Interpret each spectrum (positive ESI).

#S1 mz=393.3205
89.0602:100 85.1018:73[C6H13+] 133.0860:15 87.0446:9[C4H7O2+] 83.0861:8[C6H11+] 131.1067:6[C7H15O2+] 87.0810:5[C5H11O+] 99.1173:5[C7H15+] 103.0758:5[C5H11O2+] 141.1638:4[C10H21+]
Call: The ion is C21H45O6+. Class: Organooxygen compounds. Estimated probability 0.99. RT = 634 s

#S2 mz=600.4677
89.0603:100[C4H9O2+] 85.1017:43[C6H13+] 133.0860:30[C6H13O3+] 229.2162:13 131.1067:11 177.1122:10[C8H17O4+] 87.0446:9[C4H7O2+] 117.0913:7[C6H13O2+] 273.2426:5 287.2579:5 141.1638:4 83.0861:4[C6H11+] 99.1173:4[C7H15+]
Call: Level 3: C30H62O10 | [M+NH4]+ | Polidocanol or isomer | CCCCCCCCCCCCOCCOCCOCCOCCOCCOCCOCCOCCOCCO Chain isomers are possible. Belongs to Organic oxygen compounds > Organooxygen compounds. RT = 642 s

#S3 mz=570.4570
89.0602:100[C4H9O2+] 85.1017:76[C6H13+] 229.2162:20[C14H29O2+] 117.0912:19[C6H13O2+] 273.2423:19[C16H33O3+] 133.0860:18[C6H13O3+] 87.0446:11[C4H7O2+] 141.1638:10[C10H21+] 185.1900:10[C12H25O+] 131.1068:9[C7H15O2+] 99.1172:8[C7H15+] 83.0861:7[C6H11+] 177.1121:7[C8H17O4+] 175.1329:5[C9H19O3+] 87.0810:4[C5H11O+]
Call: Likely formula C29H60O9 ([M+NH4]+, ion C29H64NO9+). Class: Organooxygen compounds. Estimated probability 1.00. RT = 646 s

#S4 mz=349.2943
89.0602:100 85.1018:96[C6H13+] 133.0860:18 83.0862:10[C6H11+] 87.0445:9[C4H7O2+] 103.0758:7[C5H11O2+] 99.1172:6[C7H15+] 131.1068:5[C7H15O2+] 141.1638:5[C10H21+] 87.0811:5[C5H11O+] 97.1016:5[C7H13+] 151.0966:4[C6H15O4+]
Call: The ion is C19H41O5+. Class: Organooxygen compounds. Estimated probability 1.00. RT = 647 s

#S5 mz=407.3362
89.0602:100 85.1017:77[C6H13+] 133.0860:29 149.0234:22 87.0446:8[C4H7O2+] 83.0862:7[C6H11+] 103.0758:5 99.1174:5[C7H15+] 141.1636:5 117.0913:4[C6H13O2+] 151.0965:4[C6H15O4+] 239.1486:4
Call: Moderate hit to Laureth-5, CCCCCCCCCCCCOCCOCCOCCOCCOCCO; C22H46O6 as [M+H]+. The formula is firmer than the structure. Chain isomers are possible. Class: Organooxygen compounds. RT = 653 s

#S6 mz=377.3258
85.1018:100[C6H13+] 103.0758:32[C5H11O2+] 87.0810:21[C5H11O+] 89.0603:21 243.2318:15[C15H31O2+] 133.0860:8 99.1173:8[C7H15+] 83.0861:7[C6H11+] 141.1637:7[C10H21+] 185.1899:5[C12H25O+] 117.0913:5[C6H13O2+] 97.1017:5[C7H13+]
Call: Likely formula C21H44O5 ([M+H]+, ion C21H45O5+). Class: Organooxygen compounds. Estimated probability 0.96. RT = 656 s

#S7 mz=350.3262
89.0602:100 85.1017:28[C6H13+] 151.0965:10[C6H15O4+] 131.1067:9[C7H15O2+] 87.0446:8[C4H7O2+] 257.2473:7[C16H33O2+] 147.1015:6[C7H15O3+] 333.2997:6[C19H41O4+] 97.1016:5[C7H13+]
Call: Likely formula C19H40O4 ([M+NH4]+, ion C19H44NO4+). Class: Organooxygen compounds. Estimated probability 0.97. RT = 659 s.
Candidates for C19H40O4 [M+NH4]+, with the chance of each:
2-[2-(2-tridecoxyethoxy)ethoxy]ethanol, CCCCCCCCCCCCCOCCOCCOCCO 46%
2-[2-[2-(11-methyldodecoxy)ethoxy]ethoxy]ethanol, CC(C)CCCCCCCCCCOCCOCCOCCO 5%
CCCCCCCCCCCCOCCCOCCOCCO (in silico) 3%
none of these 46%

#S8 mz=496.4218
89.0603:100 85.1018:34[C6H13+] 131.1068:15[C7H15O2+] 257.2475:13[C16H33O2+] 87.0446:7[C4H7O2+] 133.0860:7 229.2164:6[C14H29O2+] 97.1015:6[C7H13+] 287.2583:5 177.1122:5 301.2732:5 117.0912:5[C6H13O2+] 103.0760:4[C5H11O2+] 83.0862:4[C6H11+]
Call: Likely formula C26H54O7 ([M+NH4]+, ion C26H58NO7+). Class: Organooxygen compounds. Estimated probability 0.98. RT = 665 s

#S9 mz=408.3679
89.0603:100 85.1018:35[C6H13+] 131.1068:15[C7H15O2+] 257.2476:14 391.3419:11[C22H47O5+] 87.0446:10[C4H7O2+] 195.1228:9[C8H19O5+] 315.2892:8[C19H39O3+] 126.0916:7 97.1018:6[C7H13+] 144.1019:5 133.0859:5 83.0863:5[C6H11+] 147.1016:5[C7H15O3+] 111.1171:5[C8H15+] 107.0707:5[C4H11O3+] 103.0758:5[C5H11O2+] 117.0915:4[C6H13O2+]
Call: Likely formula C22H46O5 ([M+NH4]+, ion C22H50NO5+). Class: Organooxygen compounds. Estimated probability 0.98. RT = 670 s.
Candidates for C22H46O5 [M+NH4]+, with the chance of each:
CCCCCCCCCCCCOCCOCCOCC(C)OCC(C)O (in silico) 5%
2-[2-[2-(2-tetradecoxyethoxy)ethoxy]ethoxy]ethanol, CCCCCCCCCCCCCCOCCOCCOCCOCCO 5%
none of these 90%

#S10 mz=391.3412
89.0603:100 85.1018:50[C6H13+] 149.0234:29 87.0446:10[C4H7O2+] 131.1070:10[C7H15O2+] 103.0756:7[C5H11O2+] 97.1018:7[C7H13+] 257.2480:4[C16H33O2+] 117.0916:4[C6H13O2+]
Call: Likely formula C22H46O5 ([M+H]+, ion C22H47O5+). Class: Organooxygen compounds. Estimated probability 0.99. RT = 670 s.
Candidates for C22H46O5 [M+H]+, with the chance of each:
CCCCCCCCCCCCOCCOCCOCC(C)OCC(C)O (in silico) 13%
CCCCCCCCCCCCOCC(C)OCC(C)OCCOCCO 11%
none of these 76%

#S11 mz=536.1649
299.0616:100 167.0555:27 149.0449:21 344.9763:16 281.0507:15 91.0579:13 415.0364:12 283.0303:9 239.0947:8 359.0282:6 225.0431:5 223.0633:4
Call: No annotation. RT = 713 s

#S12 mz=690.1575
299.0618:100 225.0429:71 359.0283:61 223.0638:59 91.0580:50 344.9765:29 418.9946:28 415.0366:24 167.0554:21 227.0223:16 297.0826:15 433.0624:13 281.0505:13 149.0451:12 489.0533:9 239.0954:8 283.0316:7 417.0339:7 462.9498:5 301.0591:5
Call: No annotation. RT = 718 s

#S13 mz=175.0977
175.0979:100[C9H11N4+ precursor] 134.0716:56[C7H8N3+] 135.0792:38[C7H9N3+•] 93.0455:23[C5H5N2+] 148.0871:16[C8H10N3+] 107.0609:13[C6H7N2+] 83.0610:10[C4H7N2+] 92.0374:5 121.0762:4[C7H9N2+] 111.0556:4 93.0406:4 133.0640:4 108.0687:4 122.0717:4[C6H8N3+] 81.0454:4[C4H5N2+] 158.0720:3[C9H8N3+] 109.0767:3[C6H9N2+] 95.0612:3[C5H7N2+]
Call: The ion is C9H11N4+. Estimated probability 0.97. RT = 744 s

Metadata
Source given for the study: environmental samples
MS platform: Q Exactive
Preparation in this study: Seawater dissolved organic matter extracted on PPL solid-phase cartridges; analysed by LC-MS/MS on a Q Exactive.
Extract: PPL solid phase extraction
Setting: coastal survey (SMART)
Material: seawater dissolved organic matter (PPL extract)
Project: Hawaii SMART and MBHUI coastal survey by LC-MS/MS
Tags: DOM, Hawaii, Non-targeted LC-MS/MS
